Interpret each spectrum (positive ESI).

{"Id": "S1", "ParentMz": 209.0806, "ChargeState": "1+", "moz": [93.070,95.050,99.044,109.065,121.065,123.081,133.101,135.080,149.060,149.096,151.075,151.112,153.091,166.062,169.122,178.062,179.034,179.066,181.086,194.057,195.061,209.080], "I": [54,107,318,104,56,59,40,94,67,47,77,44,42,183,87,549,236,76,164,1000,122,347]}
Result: The ion is C11H13O4+. May be an in-source fragment. Retention time: 1.8 min.
Assigned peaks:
- 209.080 C11H13O4+ precursor
- 194.057 C10H10O4+•
- 181.086 C10H13O3+ loss of CO
- 179.034 C9H7O4+ loss of C2H6
- 178.062 C10H10O3+•
- 166.062 C9H10O3+•
- 153.091 C9H13O2+ loss of C2O2
- 151.075 C9H11O2+ loss of C2H2O2
- 149.060 C9H9O2+ loss of C2H4O2
- 135.080 C9H11O+ loss of C2H2O3
- 123.081 C8H11O+ loss of C3H2O3
- 121.065 C8H9O+ loss of C3H4O3
- 109.065 C7H9O+ loss of C4H4O3
- 99.044 C5H7O2+ loss of C6H6O2
- 95.050 C6H7O+ loss of C5H6O3
- 93.070 C7H9+ loss of C4H4O4

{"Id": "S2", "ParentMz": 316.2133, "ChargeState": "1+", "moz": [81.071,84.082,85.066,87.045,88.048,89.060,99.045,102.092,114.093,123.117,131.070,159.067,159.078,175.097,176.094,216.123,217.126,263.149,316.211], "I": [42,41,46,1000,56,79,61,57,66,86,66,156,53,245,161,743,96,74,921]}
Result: Likely formula C16H29NO5 ([M+H]+, ion C16H30NO5+). Retention time: 1.6 min.
Assigned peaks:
- 316.211 C16H30NO5+ precursor
- 216.123 C10H18NO4+ loss of C6H12O
- 175.097 C8H15O4+ loss of C8H15NO
- 159.067 C10H9NO+•
- 131.070 C6H11O3+ loss of C10H19NO2
- 123.117 C9H15+ loss of C7H15NO5
- 102.092 C5H12NO+
- 99.045 C5H7O2+
- 89.060 C4H9O2+
- 87.045 C4H7O2+
Candidates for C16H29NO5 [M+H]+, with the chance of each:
- 0.49 COC(=O)CCC(=O)OCCN1C(C)(C)CC(O)CC1(C)C
- 0.06 C=C(CC(=O)OC)OOCCN1C(C)(C)CC(O)CC1(C)C
- 0.03 COC(=O)CCC(=O)OCCN1C(C)(C)CCC(O)C1(C)C
- 0.42 something else

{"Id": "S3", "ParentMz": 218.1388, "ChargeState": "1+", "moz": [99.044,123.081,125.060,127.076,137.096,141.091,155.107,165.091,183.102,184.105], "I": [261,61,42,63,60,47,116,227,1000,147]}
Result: Likely formula C10H16O4 ([M+NH4]+, ion C10H20NO4+). Retention time: 1.6 min.
Assigned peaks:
- 183.102 C10H15O3+ loss of H2O + NH3
- 165.091 C10H13O2+ loss of 2 H2O + NH3
- 155.107 C9H15O2+ loss of CH5NO2
- 141.091 C8H13O2+ loss of C2H7NO2
- 137.096 C9H13O+ loss of CH7NO3
- 127.076 C7H11O2+ loss of C3H9NO2
- 125.060 C7H9O2+ loss of C3H11NO2
- 123.081 C8H11O+ loss of C2H9NO3
- 99.044 C5H7O2+ loss of C5H13NO2
Candidates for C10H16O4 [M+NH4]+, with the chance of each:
- 0.18 6,9-dioxo-decanoic acid, CC(=O)CCC(=O)CCCCC(=O)O
- 0.82 something else

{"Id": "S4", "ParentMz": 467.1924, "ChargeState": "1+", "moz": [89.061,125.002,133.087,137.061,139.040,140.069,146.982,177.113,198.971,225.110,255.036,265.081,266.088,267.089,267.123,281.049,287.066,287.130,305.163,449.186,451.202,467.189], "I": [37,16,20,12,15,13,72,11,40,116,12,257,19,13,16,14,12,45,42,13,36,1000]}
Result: Unassigned. Retention time: 1.6 min.

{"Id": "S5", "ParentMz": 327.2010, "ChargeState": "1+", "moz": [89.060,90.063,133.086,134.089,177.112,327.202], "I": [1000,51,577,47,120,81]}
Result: The ion is C14H31O8+. Class: Organooxygen compounds. Retention time: 1.9 min.
Assigned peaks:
- 327.202 C14H31O8+ precursor
- 177.112 C8H17O4+ loss of C6H14O4
- 89.060 C4H9O2+

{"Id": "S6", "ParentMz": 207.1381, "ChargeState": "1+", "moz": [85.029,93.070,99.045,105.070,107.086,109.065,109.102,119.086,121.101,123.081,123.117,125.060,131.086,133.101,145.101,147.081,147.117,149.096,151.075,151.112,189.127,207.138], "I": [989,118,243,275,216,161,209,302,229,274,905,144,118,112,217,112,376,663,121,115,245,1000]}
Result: The ion is C13H19O2+. Retention time: 2.0 min.
Assigned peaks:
- 207.138 C13H19O2+ precursor
- 189.127 C13H17O+ loss of H2O
- 151.112 C10H15O+ loss of C3H4O
- 151.075 C9H11O2+ loss of C4H8
- 149.096 C10H13O+ loss of C3H6O
- 147.117 C11H15+ loss of C2H4O2
- 147.081 C10H11O+ loss of C3H8O
- 145.101 C11H13+ loss of C2H6O2
- 131.086 C10H11+ loss of C3H8O2
- 125.060 C7H9O2+ loss of C6H10
- 123.117 C9H15+ loss of C4H4O2
- 123.081 C8H11O+ loss of C5H8O
- 121.101 C9H13+ loss of C4H6O2
- 119.086 C9H11+ loss of C4H8O2
- 109.102 C8H13+ loss of C5H6O2
- 109.065 C7H9O+ loss of C6H10O
- 107.086 C8H11+ loss of C5H8O2
- 105.070 C8H9+ loss of C5H10O2
- 99.045 C5H7O2+ loss of C8H12
- 93.070 C7H9+ loss of C6H10O2
- 85.029 C4H5O2+ loss of C9H14

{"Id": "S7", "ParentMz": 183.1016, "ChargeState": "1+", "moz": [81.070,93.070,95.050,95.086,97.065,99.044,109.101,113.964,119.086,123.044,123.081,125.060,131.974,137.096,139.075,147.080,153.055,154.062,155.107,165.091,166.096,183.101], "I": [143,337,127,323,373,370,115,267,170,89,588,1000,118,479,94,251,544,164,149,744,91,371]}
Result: The ion is C10H15O3+. Retention time: 1.7 min.
Assigned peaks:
- 183.101 C10H15O3+ precursor
- 165.091 C10H13O2+ loss of H2O
- 155.107 C9H15O2+ loss of CO
- 154.062 C8H10O3+•
- 153.055 C8H9O3+ loss of C2H6
- 147.080 C10H11O+ loss of 2 H2O
- 139.075 C8H11O2+ loss of C2H4O
- 137.096 C9H13O+ loss of CH2O2
- 125.060 C7H9O2+ loss of C3H6O
- 123.081 C8H11O+ loss of C2H4O2
- 123.044 C7H7O2+ loss of C3H8O
- 119.086 C9H11+ loss of CH2O2 + H2O
- 109.101 C8H13+ loss of C2H2O3
- 99.044 C5H7O2+ loss of C5H8O
- 97.065 C6H9O+ loss of C4H6O2
- 95.086 C7H11+ loss of C3H4O3
- 95.050 C6H7O+ loss of C4H8O2
- 93.070 C7H9+ loss of C3H6O3
- 81.070 C6H9+ loss of C4H6O3

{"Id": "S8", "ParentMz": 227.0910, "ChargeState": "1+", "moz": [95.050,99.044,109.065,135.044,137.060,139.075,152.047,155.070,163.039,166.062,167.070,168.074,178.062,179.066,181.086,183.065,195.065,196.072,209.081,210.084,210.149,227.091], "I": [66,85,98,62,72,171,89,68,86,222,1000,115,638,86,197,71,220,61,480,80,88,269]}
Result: The ion is C11H15O5+. May be an in-source fragment. Retention time: 1.9 min.
Assigned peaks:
- 227.091 C11H15O5+ precursor
- 209.081 C11H13O4+ loss of H2O
- 195.065 C10H11O4+ loss of CH4O
- 183.065 C9H11O4+ loss of C2H4O
- 181.086 C10H13O3+ loss of CH2O2
- 178.062 C10H10O3+•
- 167.070 C9H11O3+ loss of C2H4O2
- 166.062 C9H10O3+•
- 163.039 C9H7O3+ loss of C2H8O2
- 155.070 C8H11O3+ loss of C3H4O2
- 139.075 C8H11O2+ loss of C3H4O3
- 137.060 C8H9O2+ loss of C3H6O3
- 135.044 C8H7O2+ loss of C3H8O3
- 109.065 C7H9O+ loss of C4H6O4
- 99.044 C5H7O2+ loss of C6H8O3
- 95.050 C6H7O+ loss of C5H8O4

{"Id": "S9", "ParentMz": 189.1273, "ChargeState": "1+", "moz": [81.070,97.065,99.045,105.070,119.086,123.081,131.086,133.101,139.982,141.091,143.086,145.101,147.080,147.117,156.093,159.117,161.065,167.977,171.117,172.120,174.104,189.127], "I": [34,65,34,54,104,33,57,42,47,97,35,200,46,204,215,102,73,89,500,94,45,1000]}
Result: The ion is C13H17O+. Retention time: 1.9 min.
Assigned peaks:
- 189.127 C13H17O+ precursor
- 171.117 C13H15+ loss of H2O
- 159.117 C12H15+ loss of CH2O
- 156.093 C12H12+•
- 147.117 C11H15+ loss of C2H2O
- 147.080 C10H11O+ loss of C3H6
- 145.101 C11H13+ loss of C2H4O
- 143.086 C11H11+ loss of C2H6O
- 131.086 C10H11+ loss of C3H6O
- 123.081 C8H11O+ loss of C5H6
- 119.086 C9H11+ loss of C4H6O
- 105.070 C8H9+ loss of C5H8O
- 97.065 C6H9O+ loss of C7H8
- 81.070 C6H9+ loss of C7H8O

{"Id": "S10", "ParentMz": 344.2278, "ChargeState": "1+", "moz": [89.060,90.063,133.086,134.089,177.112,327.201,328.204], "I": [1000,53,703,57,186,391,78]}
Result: heptaethylene glycol, OCCOCCOCCOCCOCCOCCOCCO; C14H30O8, [M+NH4]+. No standard was run. Class: Organooxygen compounds. Retention time: 1.9 min.
Assigned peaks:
- 327.201 C14H31O8+ loss of NH3
- 177.112 C8H17O4+ (*CCOCCOCCOCCO)
- 89.060 C4H9O2+ (*CCOCCO)
Candidates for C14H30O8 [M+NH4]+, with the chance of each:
- 0.96 heptaethylene glycol, OCCOCCOCCOCCOCCOCCOCCO
- 0.04 something else

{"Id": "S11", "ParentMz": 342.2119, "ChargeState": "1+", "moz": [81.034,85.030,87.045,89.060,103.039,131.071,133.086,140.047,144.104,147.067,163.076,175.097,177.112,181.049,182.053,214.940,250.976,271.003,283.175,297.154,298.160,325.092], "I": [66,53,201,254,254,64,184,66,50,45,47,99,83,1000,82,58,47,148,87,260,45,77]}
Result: Likely formula C14H28O8 ([M+NH4]+, ion C14H32NO8+). Retention time: 1.6 min.
Assigned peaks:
- 297.154 C12H25O8+ loss of C2H7N
- 283.175 C12H27O7+ loss of C2H5NO
- 181.049 C9H9O4+ loss of C5H23NO4
- 177.112 C8H17O4+ loss of C6H15NO4
- 175.097 C8H15O4+ loss of C6H17NO4
- 163.076 C10H11O2+ loss of C4H21NO6
- 131.071 C6H11O3+
- 103.039 C4H7O3+
- 89.060 C4H9O2+
- 87.045 C4H7O2+
- 81.034 C5H5O+

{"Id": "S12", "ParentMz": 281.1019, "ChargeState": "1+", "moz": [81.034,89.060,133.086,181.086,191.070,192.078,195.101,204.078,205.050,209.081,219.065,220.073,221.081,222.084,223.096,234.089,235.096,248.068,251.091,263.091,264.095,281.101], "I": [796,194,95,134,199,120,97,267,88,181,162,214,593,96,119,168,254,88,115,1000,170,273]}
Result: The ion is C14H17O6+. Retention time: 1.9 min.
Assigned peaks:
- 281.101 C14H17O6+ precursor
- 263.091 C14H15O5+ loss of H2O
- 251.091 C13H15O5+ loss of CH2O
- 235.096 C13H15O4+ loss of CH2O2
- 234.089 C13H14O4+•
- 223.096 C12H15O4+ loss of C2H2O2
- 221.081 C12H13O4+ loss of C2H4O2
- 220.073 C12H12O4+•
- 219.065 C12H11O4+ loss of C2H6O2
- 209.081 C11H13O4+ loss of C3H4O2
- 205.050 C11H9O4+ loss of C3H8O2
- 204.078 C12H12O3+•
- 195.101 C11H15O3+ loss of C3H2O3
- 192.078 C11H12O3+•
- 191.070 C11H11O3+ loss of C3H6O3
- 181.086 C10H13O3+ loss of C4H4O3
- 89.060 C4H9O2+ loss of C10H8O4
- 81.034 C5H5O+

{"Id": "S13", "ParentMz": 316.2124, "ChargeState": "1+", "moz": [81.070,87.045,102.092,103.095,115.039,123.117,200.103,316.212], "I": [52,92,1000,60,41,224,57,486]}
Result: Likely formula C16H29NO5 ([M+H]+, ion C16H30NO5+). Class: Fatty Acyls. Retention time: 1.7 min.
Assigned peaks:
- 316.212 C16H30NO5+ precursor
- 123.117 C9H15+ loss of C7H15NO5
- 115.039 C5H7O3+
- 102.092 C5H12NO+
- 87.045 C4H7O2+
- 81.070 C6H9+
Candidates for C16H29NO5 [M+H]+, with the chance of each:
- 0.11 COC(=O)CCC(=O)OCCN1C(C)(C)CC(O)CC1(C)C
- 0.03 CC1(C)CC(OC(=O)CCCC(=O)O)CC(C)(C)N1CCO (in silico)
- 0.03 COC(=O)CCC(=O)OC1CC(C)(C)N(CCO)C(C)(C)C1 (in silico)
- 0.83 something else

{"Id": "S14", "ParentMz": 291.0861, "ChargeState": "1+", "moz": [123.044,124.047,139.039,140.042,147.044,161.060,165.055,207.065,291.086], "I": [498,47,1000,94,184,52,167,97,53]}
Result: Putatively epicatechin (C15H14O6, [M+H]+): Oc1cc(O)c2c(c1)OC(c1ccc(O)c(O)c1)C(O)C2 The isomer 3`,4,4`,5,7-Pentahydroxyflavan (Oc1cc(O)c2c(c1)OC(c1ccc(O)c(O)c1)CC2O) fits about as well. (Flavonoids). Retention time: 1.7 min.
Assigned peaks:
- 291.086 C15H15O6+ precursor
- 207.065 C11H11O4+ loss of C4H4O2
- 165.055 C9H9O3+ loss of C6H6O3
- 161.060 C10H9O2+ loss of C5H6O4
- 147.044 C9H7O2+ loss of C6H8O4
- 139.039 C7H7O3+ loss of C8H8O3
- 123.044 C7H7O2+ loss of C8H8O4

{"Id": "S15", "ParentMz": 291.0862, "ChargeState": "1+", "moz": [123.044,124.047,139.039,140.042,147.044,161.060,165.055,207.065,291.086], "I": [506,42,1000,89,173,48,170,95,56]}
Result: Neutral formula C15H14O6 ([M+H]+); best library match epicatechin, SMILES Oc1cc(O)c2c(c1)OC(c1ccc(O)c(O)c1)C(O)C2. The spectrum does not separate it from 3`,4,4`,5,7-Pentahydroxyflavan (Oc1cc(O)c2c(c1)OC(c1ccc(O)c(O)c1)CC2O). Belongs to Flavonoids. Retention time: 1.8 min.
Assigned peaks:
- 291.086 C15H15O6+ precursor
- 207.065 C11H11O4+ loss of C4H4O2
- 165.055 C9H9O3+ loss of C6H6O3
- 161.060 C10H9O2+ loss of C5H6O4
- 147.044 C9H7O2+ loss of C6H8O4
- 139.039 C7H7O3+ loss of C8H8O3
- 123.044 C7H7O2+ loss of C8H8O4

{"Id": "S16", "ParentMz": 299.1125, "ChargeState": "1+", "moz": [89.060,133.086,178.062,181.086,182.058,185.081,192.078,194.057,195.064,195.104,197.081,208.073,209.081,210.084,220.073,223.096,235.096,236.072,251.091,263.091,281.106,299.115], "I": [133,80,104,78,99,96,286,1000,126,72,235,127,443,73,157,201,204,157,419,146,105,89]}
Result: Likely formula C14H18O7 ([M+H]+, ion C14H19O7+). Retention time: 1.9 min.
Assigned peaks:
- 299.115 C14H19O7+ precursor
- 263.091 C14H15O5+ loss of 2 H2O
- 251.091 C13H15O5+ loss of CH4O2
- 235.096 C13H15O4+ loss of CH2O2 + H2O
- 223.096 C12H15O4+ loss of C2H4O3
- 220.073 C12H12O4+•
- 209.081 C11H13O4+ loss of C3H6O3
- 208.073 C11H12O4+•
- 197.081 C10H13O4+ loss of C4H6O3
- 194.057 C10H10O4+•
- 192.078 C11H12O3+•
- 185.081 C9H13O4+ loss of C5H6O3
- 181.086 C10H13O3+ loss of C4H6O4
- 178.062 C10H10O3+•
- 89.060 C4H9O2+

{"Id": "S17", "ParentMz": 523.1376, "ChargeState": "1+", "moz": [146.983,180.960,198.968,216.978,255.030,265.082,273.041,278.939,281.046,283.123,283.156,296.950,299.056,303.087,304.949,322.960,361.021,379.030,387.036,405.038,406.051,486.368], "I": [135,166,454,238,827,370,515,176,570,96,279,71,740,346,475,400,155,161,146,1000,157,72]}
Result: Unassigned. Retention time: 1.6 min.

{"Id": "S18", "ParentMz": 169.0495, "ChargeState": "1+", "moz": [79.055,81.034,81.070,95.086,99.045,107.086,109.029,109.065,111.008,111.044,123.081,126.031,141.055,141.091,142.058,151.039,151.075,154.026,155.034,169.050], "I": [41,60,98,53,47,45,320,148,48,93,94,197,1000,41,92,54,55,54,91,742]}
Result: The ion is C8H9O4+. Retention time: 1.8 min.
Assigned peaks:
- 169.050 C8H9O4+ precursor
- 155.034 C7H7O4+ loss of CH2
- 151.039 C8H7O3+ loss of H2O
- 141.055 C7H9O3+ loss of CO
- 126.031 C6H6O3+•
- 111.044 C6H7O2+ loss of C2H2O2
- 111.008 C5H3O3+ loss of C3H6O
- 109.029 C6H5O2+ loss of C2H4O2
- 99.045 C5H7O2+ loss of C3H2O2
- 81.070 C6H9+ loss of C2O4
- 81.034 C5H5O+ loss of C3H4O3
- 79.055 C6H7+ loss of C2H2O4

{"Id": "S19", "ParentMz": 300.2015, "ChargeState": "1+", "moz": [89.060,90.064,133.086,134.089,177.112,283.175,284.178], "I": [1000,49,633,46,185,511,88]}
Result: Hexaethylene glycol, OCCOCCOCCOCCOCCOCCO; C12H26O7, [M+NH4]+. No standard was run. Class: Organooxygen compounds. Retention time: 1.6 min.
Assigned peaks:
- 283.175 C12H27O7+ loss of NH3
- 89.060 C4H9O2+ (*CCOCCO)
Candidates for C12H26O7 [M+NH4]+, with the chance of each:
- 0.94 Hexaethylene glycol, OCCOCCOCCOCCOCCOCCO
- 0.06 something else

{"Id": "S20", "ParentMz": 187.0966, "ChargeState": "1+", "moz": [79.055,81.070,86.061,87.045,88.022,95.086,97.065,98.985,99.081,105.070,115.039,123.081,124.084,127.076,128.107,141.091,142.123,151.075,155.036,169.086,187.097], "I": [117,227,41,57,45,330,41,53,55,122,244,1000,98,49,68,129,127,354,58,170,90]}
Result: The ion is C9H15O4+. Retention time: 1.6 min.
Assigned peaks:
- 187.097 C9H15O4+ precursor
- 169.086 C9H13O3+ loss of H2O
- 151.075 C9H11O2+ loss of 2 H2O
- 141.091 C8H13O2+ loss of CH2O2
- 127.076 C7H11O2+ loss of C2H4O2
- 123.081 C8H11O+ loss of CH2O2 + H2O
- 115.039 C5H7O3+ loss of C4H8O
- 105.070 C8H9+ loss of CH6O4
- 99.081 C6H11O+ loss of C3H4O3
- 97.065 C6H9O+ loss of C3H6O3
- 95.086 C7H11+ loss of C2H4O4
- 87.045 C4H7O2+ loss of C5H8O2
- 81.070 C6H9+ loss of C3H6O4
- 79.055 C6H7+ loss of C3H8O4

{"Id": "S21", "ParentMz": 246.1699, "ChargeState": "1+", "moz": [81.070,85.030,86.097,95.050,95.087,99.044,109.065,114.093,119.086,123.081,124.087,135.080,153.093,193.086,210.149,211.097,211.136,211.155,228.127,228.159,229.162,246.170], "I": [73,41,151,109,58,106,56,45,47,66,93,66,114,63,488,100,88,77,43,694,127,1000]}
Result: The ion is C12H24NO4+. Retention time: 1.8 min.
Assigned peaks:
- 246.170 C12H24NO4+ precursor
- 228.159 C12H22NO3+ loss of H2O
- 210.149 C12H20NO2+ loss of 2 H2O
- 135.080 C9H11O+ loss of C3H13NO3
- 123.081 C8H11O+ loss of C4H13NO3
- 119.086 C9H11+ loss of C3H13NO4
- 109.065 C7H9O+ loss of C5H15NO3
- 99.044 C5H7O2+ loss of C7H17NO2
- 95.050 C6H7O+ loss of C6H17NO3
- 86.097 C5H12N+ loss of C7H12O4
- 81.070 C6H9+ loss of C6H15NO4

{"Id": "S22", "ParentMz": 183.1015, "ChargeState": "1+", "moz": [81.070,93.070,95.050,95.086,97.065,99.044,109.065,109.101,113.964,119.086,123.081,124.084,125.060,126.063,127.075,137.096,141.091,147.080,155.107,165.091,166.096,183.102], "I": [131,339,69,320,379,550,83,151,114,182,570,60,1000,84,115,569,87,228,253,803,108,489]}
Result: The ion is C10H15O3+. Retention time: 1.6 min.
Assigned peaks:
- 183.102 C10H15O3+ precursor
- 165.091 C10H13O2+ loss of H2O
- 155.107 C9H15O2+ loss of CO
- 147.080 C10H11O+ loss of 2 H2O
- 141.091 C8H13O2+ loss of C2H2O
- 137.096 C9H13O+ loss of CH2O2
- 127.075 C7H11O2+ loss of C3H4O
- 125.060 C7H9O2+ loss of C3H6O
- 123.081 C8H11O+ loss of C2H4O2
- 119.086 C9H11+ loss of CH2O2 + H2O
- 109.101 C8H13+ loss of C2H2O3
- 109.065 C7H9O+ loss of C3H6O2
- 99.044 C5H7O2+ loss of C5H8O
- 97.065 C6H9O+ loss of C4H6O2
- 95.086 C7H11+ loss of C3H4O3
- 95.050 C6H7O+ loss of C4H8O2
- 93.070 C7H9+ loss of C3H6O3
- 81.070 C6H9+ loss of C4H6O3

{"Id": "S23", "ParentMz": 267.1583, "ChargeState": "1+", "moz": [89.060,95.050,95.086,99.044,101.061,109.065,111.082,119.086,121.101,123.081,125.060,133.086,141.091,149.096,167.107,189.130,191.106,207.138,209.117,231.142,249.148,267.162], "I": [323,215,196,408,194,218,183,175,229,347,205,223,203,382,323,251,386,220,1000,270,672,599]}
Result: The ion is C15H23O4+. Retention time: 2.0 min.
Assigned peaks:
- 267.162 C15H23O4+ precursor
- 249.148 C15H21O3+ loss of H2O
- 209.117 C12H17O3+ loss of C3H6O
- 207.138 C13H19O2+ loss of C2H4O2
- 191.106 C12H15O2+ loss of C3H8O2
- 167.107 C10H15O2+ loss of C5H8O2
- 149.096 C10H13O+ loss of C5H10O3
- 141.091 C8H13O2+ loss of C7H10O2
- 125.060 C7H9O2+ loss of C8H14O2
- 123.081 C8H11O+ loss of C7H12O3
- 121.101 C9H13+ loss of C6H10O4
- 119.086 C9H11+ loss of C6H12O4
- 109.065 C7H9O+ loss of C8H14O3
- 99.044 C5H7O2+ loss of C10H16O2
- 95.086 C7H11+ loss of C8H12O4
- 95.050 C6H7O+ loss of C9H16O3

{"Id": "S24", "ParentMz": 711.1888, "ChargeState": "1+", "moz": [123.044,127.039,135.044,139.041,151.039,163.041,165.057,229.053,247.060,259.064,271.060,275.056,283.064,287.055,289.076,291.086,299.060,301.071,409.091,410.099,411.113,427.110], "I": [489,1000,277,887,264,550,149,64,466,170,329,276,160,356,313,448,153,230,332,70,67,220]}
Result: Likely formula C35H34O16 ([M+H]+, ion C35H35O16+). Class: Flavonoids. Retention time: 1.6 min.
Assigned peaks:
- 427.110 C15H23O14+
- 411.113 C15H23O13+
- 409.091 C22H17O8+
- 301.071 C16H13O6+
- 291.086 C15H15O6+
- 289.076 C8H17O11+
- 287.055 C15H11O6+
- 275.056 C14H11O6+
- 271.060 C15H11O5+
- 247.060 C13H11O5+
- 151.039 C8H7O3+
- 135.044 C8H7O2+
- 127.039 C6H7O3+
- 123.044 C7H7O2+
Candidates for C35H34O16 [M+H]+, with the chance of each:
- 0.16 Oc1cc(O)c2c(c1)OC(c1ccc(O)c(O)c1)C(OC1OCC(O)C(O)C1O)C2c1c(O)cc(O)c2c1OC(c1ccc(O)c(O)c1)C(O)C2 (in silico)
- 0.06 Oc1cc(O)c2c(c1)OC(c1ccc(O)c(O)c1)C(O)C2c1c(OC2OCC(O)C(O)C2O)cc(O)c2c1OC(c1ccc(O)c(O)c1)C(O)C2
- 0.78 something else

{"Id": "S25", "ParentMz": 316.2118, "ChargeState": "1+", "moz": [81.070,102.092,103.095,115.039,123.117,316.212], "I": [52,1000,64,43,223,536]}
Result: Likely formula C16H29NO5 ([M+H]+, ion C16H30NO5+). Class: Fatty Acyls. Retention time: 1.8 min.
Assigned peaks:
- 316.212 C16H30NO5+ precursor
- 123.117 C9H15+ loss of C7H15NO5
- 115.039 C5H7O3+
- 102.092 C5H12NO+
- 81.070 C6H9+
Candidates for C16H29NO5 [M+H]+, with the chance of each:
- 0.11 COC(=O)CCC(=O)OCCN1C(C)(C)CC(O)CC1(C)C
- 0.03 CC1(C)CC(OC(=O)CCCC(=O)O)CC(C)(C)N1CCO (in silico)
- 0.03 COC(=O)CCC(=O)OC1CC(C)(C)N(CCO)C(C)(C)C1 (in silico)
- 0.83 something else

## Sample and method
Sample origin: Homo sapiens
MS platform: Q Exactive
Preparation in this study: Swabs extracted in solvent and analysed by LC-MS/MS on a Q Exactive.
Area: right
Material: skin swab
Dataset: MS Group 3 through 3
Accession: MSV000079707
